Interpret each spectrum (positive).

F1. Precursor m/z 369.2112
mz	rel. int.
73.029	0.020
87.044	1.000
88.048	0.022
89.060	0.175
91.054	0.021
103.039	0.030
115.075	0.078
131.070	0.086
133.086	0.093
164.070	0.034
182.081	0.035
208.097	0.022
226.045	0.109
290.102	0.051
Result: C16H33O9+; most likely C16H32O9 as [M+H]+. No structure assigned. Retention time: 170 s.
Chance of each structure for C16H32O9 [M+H]+: CC(=O)OCCOCCOCCOCCOCCOCCOCCO (in silico): 13%; OCCOCCOCCOC=COCCOCCOCCOCCO (in silico): 3%; none of these: 84%

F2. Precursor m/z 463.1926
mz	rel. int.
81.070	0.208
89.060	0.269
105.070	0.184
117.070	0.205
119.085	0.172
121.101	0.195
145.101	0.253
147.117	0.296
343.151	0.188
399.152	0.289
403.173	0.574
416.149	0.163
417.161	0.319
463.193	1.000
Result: C22H32NaO9+; most likely C22H32O9 as [M+Na]+. No structure assigned. Retention time: 291 s.

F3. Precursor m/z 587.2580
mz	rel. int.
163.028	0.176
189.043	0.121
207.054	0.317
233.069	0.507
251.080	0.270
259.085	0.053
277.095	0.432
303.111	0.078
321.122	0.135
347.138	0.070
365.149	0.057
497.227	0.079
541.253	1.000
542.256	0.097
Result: No annotation. Retention time: 172 s.

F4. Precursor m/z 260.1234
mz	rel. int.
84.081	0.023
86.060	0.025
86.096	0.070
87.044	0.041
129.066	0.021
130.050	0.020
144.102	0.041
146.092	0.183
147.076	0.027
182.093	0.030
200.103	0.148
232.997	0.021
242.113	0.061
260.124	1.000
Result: The ion is C10H18N3O5+. Retention time: 22 s.

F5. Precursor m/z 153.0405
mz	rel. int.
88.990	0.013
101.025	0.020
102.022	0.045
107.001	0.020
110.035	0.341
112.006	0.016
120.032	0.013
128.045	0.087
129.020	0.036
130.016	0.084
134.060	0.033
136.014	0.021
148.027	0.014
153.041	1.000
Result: C5H5N4O2+; most likely C5H4N4O2 as [M+H]+. No structure assigned. Retention time: 23 s.
Chance of each structure for C5H4N4O2 [M+H]+: Oxypurinol, O=c1nc2[nH][nH]cc-2c(=O)[nH]1: 10%; 6H-imidazo[1,2-a][1,3,5]triazine-2,4-dione, O=c1nc2n(c(=O)[nH]1)CC=N2: 4%; none of these: 86%

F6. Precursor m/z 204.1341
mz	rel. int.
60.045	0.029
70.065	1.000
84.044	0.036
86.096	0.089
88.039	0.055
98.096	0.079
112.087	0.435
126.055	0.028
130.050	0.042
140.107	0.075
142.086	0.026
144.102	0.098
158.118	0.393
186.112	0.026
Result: The ion is C8H18N3O3+. Retention time: 23 s.

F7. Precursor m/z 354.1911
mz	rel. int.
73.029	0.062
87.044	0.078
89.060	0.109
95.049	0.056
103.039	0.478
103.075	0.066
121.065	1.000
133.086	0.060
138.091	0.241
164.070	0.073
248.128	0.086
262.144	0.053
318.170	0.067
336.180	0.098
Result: C18H28NO6+; most likely C18H27NO6 as [M+H]+. No structure assigned. Retention time: 136 s.

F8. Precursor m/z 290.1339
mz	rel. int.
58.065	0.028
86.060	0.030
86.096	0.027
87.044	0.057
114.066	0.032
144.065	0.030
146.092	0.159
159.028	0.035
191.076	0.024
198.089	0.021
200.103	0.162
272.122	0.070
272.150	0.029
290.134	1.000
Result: The ion is C11H20N3O6+. Retention time: 22 s.

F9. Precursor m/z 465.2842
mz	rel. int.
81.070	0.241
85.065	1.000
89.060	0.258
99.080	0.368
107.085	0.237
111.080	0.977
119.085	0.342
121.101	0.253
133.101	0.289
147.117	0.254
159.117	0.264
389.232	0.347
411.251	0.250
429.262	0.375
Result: The ion is C26H41O7+. Retention time: 239 s.

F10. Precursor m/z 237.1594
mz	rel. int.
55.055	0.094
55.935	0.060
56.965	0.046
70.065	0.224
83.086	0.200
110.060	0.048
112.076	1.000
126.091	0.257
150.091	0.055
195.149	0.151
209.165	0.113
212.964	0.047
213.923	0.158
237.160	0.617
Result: The ion is C13H21N2O2+. Retention time: 228 s.

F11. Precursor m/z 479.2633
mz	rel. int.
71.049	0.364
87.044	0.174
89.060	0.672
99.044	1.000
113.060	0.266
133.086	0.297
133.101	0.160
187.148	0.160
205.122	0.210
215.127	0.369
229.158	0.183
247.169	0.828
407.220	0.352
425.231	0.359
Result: The ion is C26H39O8+. Retention time: 239 s.

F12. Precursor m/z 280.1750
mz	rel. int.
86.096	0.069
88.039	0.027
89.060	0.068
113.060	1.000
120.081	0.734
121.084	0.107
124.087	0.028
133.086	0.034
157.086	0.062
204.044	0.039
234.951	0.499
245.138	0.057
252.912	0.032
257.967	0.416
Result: The ion is C12H26NO6+. Retention time: 153 s.

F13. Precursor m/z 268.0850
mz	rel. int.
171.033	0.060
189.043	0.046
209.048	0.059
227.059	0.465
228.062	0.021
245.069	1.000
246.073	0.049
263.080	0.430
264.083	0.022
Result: No annotation. Retention time: 193 s.

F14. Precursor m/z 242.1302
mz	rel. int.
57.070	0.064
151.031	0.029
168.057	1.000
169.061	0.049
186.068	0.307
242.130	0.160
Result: C13H20ClNO, seen as [M+H]+; assigned to threo-Dihydrobupropion, CC(NC(C)(C)C)C(O)c1cccc(Cl)c1. Retention time: 201 s.
Chance of each structure for C13H20ClNO [M+H]+: threo-Dihydrobupropion, CC(NC(C)(C)C)C(O)c1cccc(Cl)c1: 97%; none of these: 3%

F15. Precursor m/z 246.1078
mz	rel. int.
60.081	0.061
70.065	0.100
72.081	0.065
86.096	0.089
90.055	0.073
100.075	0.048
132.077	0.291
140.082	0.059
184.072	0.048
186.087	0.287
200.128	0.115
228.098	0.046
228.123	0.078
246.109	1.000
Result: The ion is C9H16N3O5+. Retention time: 21 s.

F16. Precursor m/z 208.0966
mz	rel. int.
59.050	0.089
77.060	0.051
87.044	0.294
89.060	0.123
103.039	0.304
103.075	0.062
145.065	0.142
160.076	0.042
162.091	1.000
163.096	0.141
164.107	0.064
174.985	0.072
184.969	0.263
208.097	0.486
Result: The ion is C11H14NO3+. Class: Tetrahydroisoquinolines. Retention time: 25 s.

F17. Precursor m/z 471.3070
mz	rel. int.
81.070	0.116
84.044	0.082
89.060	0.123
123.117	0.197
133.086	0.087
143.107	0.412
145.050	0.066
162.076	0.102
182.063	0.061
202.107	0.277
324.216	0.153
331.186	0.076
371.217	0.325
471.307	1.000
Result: The ion is C27H44NaO5+. Another ion of the same compound would help confirm this. Retention time: 264 s.

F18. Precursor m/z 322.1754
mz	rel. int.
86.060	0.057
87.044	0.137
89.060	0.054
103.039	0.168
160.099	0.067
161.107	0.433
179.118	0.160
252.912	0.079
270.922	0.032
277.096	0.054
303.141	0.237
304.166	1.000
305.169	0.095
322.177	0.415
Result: Best ion formula, uncertain: C16H24N3O4+. Another ion of the same compound would help confirm this. Retention time: 121 s.

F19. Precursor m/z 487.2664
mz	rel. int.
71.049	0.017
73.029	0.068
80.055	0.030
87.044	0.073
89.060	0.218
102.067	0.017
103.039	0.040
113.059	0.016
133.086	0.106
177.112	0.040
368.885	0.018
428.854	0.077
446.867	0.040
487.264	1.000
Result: The ion is C26H40NaO7+. Another ion of the same compound would help confirm this. Retention time: 239 s.

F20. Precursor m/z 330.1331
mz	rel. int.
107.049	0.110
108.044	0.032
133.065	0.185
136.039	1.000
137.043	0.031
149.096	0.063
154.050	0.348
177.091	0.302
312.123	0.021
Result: The ion is C18H20NO5+. Retention time: 245 s.

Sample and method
Source: Homo sapiens
Instrument: Q Exactive
Study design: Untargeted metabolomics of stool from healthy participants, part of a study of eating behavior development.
Material: stool
Method: C18 RP-UHPLC, Q Exactive, positive mode
Clinical group: healthy
Extract: ethanol-water (9:1)
Title: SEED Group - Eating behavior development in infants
